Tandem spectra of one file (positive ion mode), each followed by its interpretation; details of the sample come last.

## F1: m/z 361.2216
111.007[45] [C5H3O3+]
129.018[890] [C5H5O4+]
130.022[52]
135.117[47] [C10H15+]
139.002[77]
149.132[56] [C11H17+]
157.014[177]
185.080[999] [C9H13O4+ (loss of C9H20O3)]
186.083[91]
259.154[382] [C13H23O5+ (loss of C5H10O2)]
260.160[44]
359.295[178]
Annotation?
Ion formula C18H33O7+; adduct and structure open. Class: Carboxylic acids and derivatives. RT = 472 s

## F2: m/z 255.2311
81.071[158] [C6H9+ (loss of C10H22O2)]
83.085[265] [C6H11+ (loss of C10H20O2)]
85.102[383] [C6H13+ (loss of C10H18O2)]
95.085[158] [C7H11+ (loss of C9H20O2)]
99.117[236] [C7H15+ (loss of C9H16O2)]
111.082[269]
125.096[218] [C8H13O+ (loss of C8H18O)]
127.147[165]
135.120[175]
143.072[129]
153.128[258]
163.145[129]
177.155[222]
185.151[154]
219.211[540] [C16H27+ (loss of 2 H2O)]
220.216[140]
237.220[999] [C16H29O+ (loss of H2O)]
255.233[540] [C16H31O2+ precursor]
Annotation?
Ion formula C16H31O2+; adduct and structure open. RT = 554 s

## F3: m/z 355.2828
85.099[72]
93.071[68] [C7H9+]
109.101[260] [C8H13+]
123.119[97]
133.100[136] [C10H13+]
149.132[160] [C11H17+]
151.147[98] [C11H19+]
161.134[137]
163.147[98] [C12H19+ (loss of C9H20O4)]
165.162[73]
245.226[332] [C18H29+ (loss of C3H10O4)]
246.230[118]
261.211[64]
263.236[999] [C18H31O+ (loss of C3H8O3)]
293.214[119]
337.273[609] [C21H37O3+ (loss of H2O)]
338.283[89]
355.281[520] [C21H39O4+ precursor]
What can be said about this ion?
C21H38O4, [M+H]+: MG 18:2 or an isomer (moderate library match). Double-bond position and branching are not determined. (monoacylglycerol). RT = 522 s

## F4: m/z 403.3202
81.071[67]
95.087[108]
109.100[62]
119.086[55] [C9H11+]
121.102[87] [C9H13+]
135.118[84]
151.115[56]
163.149[110] [C12H19+]
175.150[92]
187.150[84]
189.159[61]
201.159[60]
257.232[80]
321.264[64]
339.261[102]
383.290[74]
385.311[999] [C26H41O2+ (loss of H2O)]
386.315[191]
What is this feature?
Ion formula C26H43O3+; adduct and structure open. Class: Steroids and steroid derivatives. RT = 502 s

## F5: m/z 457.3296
121.102[148] [C9H13+]
145.102[81]
147.115[95]
149.133[128] [C11H17+]
161.133[174] [C12H17+]
177.162[673]
178.169[128]
187.148[108] [C14H19+]
189.165[182]
199.148[204] [C15H19+]
203.147[113]
203.177[131]
219.136[106]
245.153[128] [C16H21O2+]
263.164[99] [C16H23O3+ (loss of C13H22O)]
439.320[999] [C29H43O3+ (loss of H2O)]
440.328[213] [C29H44O3+•]
455.334[177]
Best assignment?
Ion formula C29H45O4+; adduct and structure open. RT = 494 s.
Chance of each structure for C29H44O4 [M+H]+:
  0.10 CC(C)=CCCC1=C2C(CC3(C)C2CC(O)C2C4(C)CCC(O)C(C)C4CCC23C)OC1=O
  0.07 CC1C(O)CCC2(C)C1CCC1(C)C2C(=O)C=C2C3CC(C)(C(=O)O)CCC3(C)CCC21C
  0.83 not listed

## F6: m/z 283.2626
83.086[190] [C6H11+]
85.101[171] [C6H13+ (loss of C12H22O2)]
97.101[162] [C7H13+ (loss of C11H22O2)]
135.117[206] [C10H15+ (loss of C8H20O2)]
139.112[148] [C9H15O+ (loss of C9H20O)]
149.133[154] [C11H17+ (loss of C7H18O2)]
153.128[192] [C10H17O+ (loss of C8H18O)]
163.148[187]
167.142[153]
171.137[158] [C10H19O2+ (loss of C8H16)]
177.163[141]
181.159[140] [C12H21O+ (loss of C6H14O)]
185.153[176] [C11H21O2+ (loss of C7H14)]
195.173[141] [C13H23O+ (loss of C5H12O)]
247.243[616] [C18H31+ (loss of 2 H2O)]
265.252[999] [C18H33O+ (loss of H2O)]
266.255[209]
283.262[442] [C18H35O2+ precursor]
Which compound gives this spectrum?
Ion formula C18H35O2+; adduct and structure open. RT = 491 s

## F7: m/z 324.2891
81.071[72] [C6H9+]
83.087[36]
95.086[65] [C7H11+]
97.102[22]
109.101[66] [C8H13+]
123.117[29] [C9H15+]
125.096[21] [C8H13O+ (loss of C12H25NO)]
133.098[26]
177.164[21] [C13H21+ (loss of C7H17NO2)]
245.223[26]
263.233[36]
265.252[42] [C18H33O+ (loss of C2H5NO)]
283.263[185] [C18H35O2+ (loss of C2H3N)]
291.169[24]
292.192[43]
306.279[79] [C20H36NO+ (loss of H2O)]
307.261[47]
324.289[999] [C20H38NO2+ precursor]
What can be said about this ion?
Ion formula C20H38NO2+; adduct and structure open. RT = 492 s

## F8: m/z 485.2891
155.010[74] [C3H8O5P+]
313.274[999] [C19H37O3+ (loss of C3H9O6P)]
314.276[178]
449.266[122] [C22H42O7P+ (loss of 2 H2O)]
467.276[72]
What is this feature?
LPG 16:0, C22H45O9P, [M+H]+ (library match). The spectrum gives chain length, not branching or attachment site. Belongs to lysophosphatidylglycerol. RT = 459 s

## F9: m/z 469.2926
97.099[58]
98.984[228] [H4O4P+]
155.011[999] [C3H8O5P+]
173.021[287] [C3H10O6P+]
229.047[463] [C6H14O7P+]
297.279[42] [C19H37O2+ (loss of C3H9O6P)]
395.257[104] [C19H40O6P+ (loss of C3H6O2)]
425.341[55]
426.339[67]
469.292[617] [C22H46O8P+ precursor]
Which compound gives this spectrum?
Lipid LPG O-16:1 (C22H45O8P, [M+H]+); chains and positions are not fixed. RT = 472 s

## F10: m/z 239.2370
81.070[527] [C6H9+ (loss of C10H22O)]
83.085[419] [C6H11+ (loss of C10H20O)]
85.101[754] [C6H13+ (loss of C10H18O)]
86.104[74]
95.085[999] [C7H11+ (loss of C9H20O)]
96.091[94]
97.102[451] [C7H13+ (loss of C9H18O)]
99.117[170] [C7H15+ (loss of C9H16O)]
109.102[631] [C8H13+ (loss of C8H18O)]
113.133[143] [C8H17+ (loss of C8H14O)]
115.965[110]
123.116[143]
137.131[98]
151.151[121]
165.166[112]
221.226[110] [C16H29+ (loss of H2O)]
226.941[67]
239.237[801] [C16H31O+ precursor]
What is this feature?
Ion formula C16H31O+; adduct and structure open. Class: Fatty Acyls. May be an in-source fragment. RT = 604 s

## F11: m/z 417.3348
109.101[56] [C8H13+]
119.088[80]
123.119[45]
133.102[100]
145.101[53] [C11H13+]
147.114[116]
149.131[97]
159.118[50]
161.132[91] [C12H17+]
163.148[100] [C12H19+]
189.165[56]
237.182[52]
257.230[48]
303.223[56]
359.289[80]
399.326[999] [C27H43O2+ (loss of H2O)]
400.326[125]
415.315[106]
Which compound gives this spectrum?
Ion formula C27H45O3+; adduct and structure open. Class: Steroids and steroid derivatives. RT = 469 s.
Chance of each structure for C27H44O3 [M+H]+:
  0.21 Secalciferol, C=C1CCC(O)CC1=CC=C1CCCC2(C)C1CCC2C(C)CCC(O)C(C)(C)O
  0.13 Tacalcitol, C=C1C(=CC=C2CCCC3(C)C2CCC3C(C)CCC(O)C(C)C)CC(O)CC1O
  0.07 3-hydroxy-5-cholestenoic acid, CC(CCCC(C)C1CCC2C3CC=C4CC(O)CCC4(C)C3CCC12C)C(=O)O
  0.59 not listed

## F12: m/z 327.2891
83.086[442] [C6H11+]
95.086[353] [C7H11+]
97.101[468] [C7H13+]
109.101[198] [C8H13+]
111.116[241] [C8H15+]
121.100[191] [C9H13+]
123.117[187] [C9H15+]
125.133[139] [C9H17+]
133.102[168]
135.116[197] [C10H15+ (loss of C10H24O3)]
149.131[150]
161.131[174]
163.147[169]
245.226[559] [C18H29+ (loss of C2H10O3)]
263.236[968] [C18H31O+ (loss of C2H8O2)]
264.240[217]
281.248[999] [C18H33O2+ (loss of C2H6O)]
327.289[488] [C20H39O3+ precursor]
What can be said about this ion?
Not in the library, but it fragments like FA 18:2 ethyl ester offset by +18.0106 = +H2O. That gives C20H39O3+. Probably water added: a hydrated form, or a less dehydrated ion of the same compound; the site is not known. The formula is firmer than the structure. RT = 558 s

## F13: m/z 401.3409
137.059[999] [C8H9O2+]
138.064[89]
163.075[96] [C10H11O2+]
177.091[294] [C11H13O2+]
191.105[92]
193.120[47]
275.198[42]
399.311[48]
401.340[168] [C27H45O2+ precursor]
Identity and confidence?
Ion formula C27H45O2+; adduct and structure open. RT = 600 s.
Chance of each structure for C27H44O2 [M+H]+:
  0.30 CC(=CCCC1(C)CCc2cc(O)cc(C)c2O1)CCCC(C)CCCC(C)C
  0.70 not listed

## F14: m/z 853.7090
121.099[44]
133.100[45] [C10H13+]
161.134[46]
175.149[78] [C13H19+]
187.147[48] [C14H19+]
189.168[112]
193.162[59]
201.160[56]
351.310[48]
409.346[213] [C29H45O+]
423.291[48]
427.356[999] [C29H47O2+]
428.359[189]
807.999[198]
809.008[64]
850.050[113]
851.073[45]
851.576[57]
Identity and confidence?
Ion formula C58H93O4+; adduct and structure open. RT = 585 s

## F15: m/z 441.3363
95.086[164] [C7H11+]
109.101[137] [C8H13+]
121.101[146] [C9H13+]
131.085[137] [C10H11+]
133.101[161] [C10H13+]
145.100[210] [C11H13+]
147.116[172] [C11H15+]
163.148[136] [C12H19+]
173.131[198]
177.166[421]
189.160[159]
201.164[212] [C15H21+]
203.178[147] [C15H23+]
233.155[227]
247.169[198] [C16H23O2+ (loss of C13H22O)]
423.324[728] [C29H43O2+ (loss of H2O)]
424.330[143]
441.336[999] [C29H45O3+ precursor]
Which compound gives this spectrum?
Ion formula C29H45O3+; adduct and structure open. RT = 458 s

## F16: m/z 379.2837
95.085[41] [C7H11+]
121.103[41]
123.044[999] [C7H7O2+]
137.058[46]
139.113[47]
333.279[157] [C22H37O2+ (loss of CH2O2)]
334.286[66]
361.273[983] [C23H37O3+ (loss of H2O)]
362.279[107]
377.267[143]
379.284[598] [C23H39O4+ precursor]
Annotation?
Ion C23H39O4+, likely [M+H]+ of C23H38O4; structure open. RT = 488 s.
Chance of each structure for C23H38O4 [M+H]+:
  0.10 17-(3,5-dihydroxyphenyl)heptadecanoic acid, O=C(O)CCCCCCCCCCCCCCCCc1cc(O)cc(O)c1 (in silico)
  0.90 not listed

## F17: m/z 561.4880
83.085[207] [C6H11+]
97.101[323] [C7H13+]
111.117[315] [C8H15+]
125.133[242] [C9H17+]
133.100[112] [C10H13+]
135.118[116] [C10H15+]
139.147[115] [C10H19+]
145.086[236] [C7H13O3+]
151.112[113] [C10H15O+]
163.147[116] [C12H19+]
199.169[125] [C12H23O2+]
245.226[470] [C18H29+]
263.236[999] [C18H31O+]
264.236[156]
281.247[414] [C18H33O2+]
543.476[181] [C36H63O3+ (loss of H2O)]
559.394[103]
561.487[576] [C36H65O4+ precursor]
Which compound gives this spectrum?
Ion formula C36H65O4+; adduct and structure open. Class: Fatty Acyls. RT = 575 s

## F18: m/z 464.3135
109.100[9]
142.023[7]
155.010[24] [C3H8O5P+]
173.020[23] [C3H10O6P+]
198.053[13] [C5H13NO5P+]
292.299[182] [C20H38N+ (loss of C3H9O6P)]
293.303[40]
310.310[85] [C20H40NO+ (loss of C3H7O5P)]
311.312[16]
390.273[17]
421.268[10]
446.302[57] [C23H45NO5P+ (loss of H2O)]
447.308[7]
464.314[999] [C23H47NO6P+ precursor]
What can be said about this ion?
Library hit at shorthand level: LPE O-18:2 | C23H46NO6P | [M+H]+. Double-bond position and branching are not determined. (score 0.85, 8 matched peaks). RT = 463 s

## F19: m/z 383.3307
109.097[112]
135.116[105] [C10H15+]
147.120[118]
161.132[197] [C12H17+]
163.148[548] [C12H19+]
175.148[238] [C13H19+]
177.159[177]
189.160[95]
193.158[101] [C13H21O+ (loss of C14H22)]
201.162[203]
215.179[174] [C16H23+ (loss of C11H20O)]
219.182[109]
229.196[135] [C17H25+ (loss of C10H18O)]
233.193[131]
247.210[121]
365.320[159] [C27H41+ (loss of H2O)]
366.327[84] [C27H42+•]
383.331[999] [C27H43O+ precursor]
Annotation?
Ion formula C27H43O+; adduct and structure open. RT = 501 s

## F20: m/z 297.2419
95.084[44]
99.080[289] [C6H11O+ (loss of C12H22O2)]
136.931[44]
147.116[219] [C11H15+ (loss of C7H18O3)]
163.148[89] [C12H19+ (loss of C6H14O3)]
165.127[97] [C11H17O+ (loss of C7H16O2)]
181.157[50]
243.208[45]
246.987[45]
261.222[80] [C18H29O+ (loss of 2 H2O)]
275.177[47]
279.231[999] [C18H31O2+ (loss of H2O)]
280.235[136]
284.185[55]
297.243[334] [C18H33O3+ precursor]
What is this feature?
Ion C18H33O3+, likely [M+H]+ of C18H32O3; structure open. RT = 478 s

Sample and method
MS platform: maXis
Preparation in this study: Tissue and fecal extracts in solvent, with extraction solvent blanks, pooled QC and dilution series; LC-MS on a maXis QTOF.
Run type: pooled QC
Data set: CalTech murine model autism study
Keywords: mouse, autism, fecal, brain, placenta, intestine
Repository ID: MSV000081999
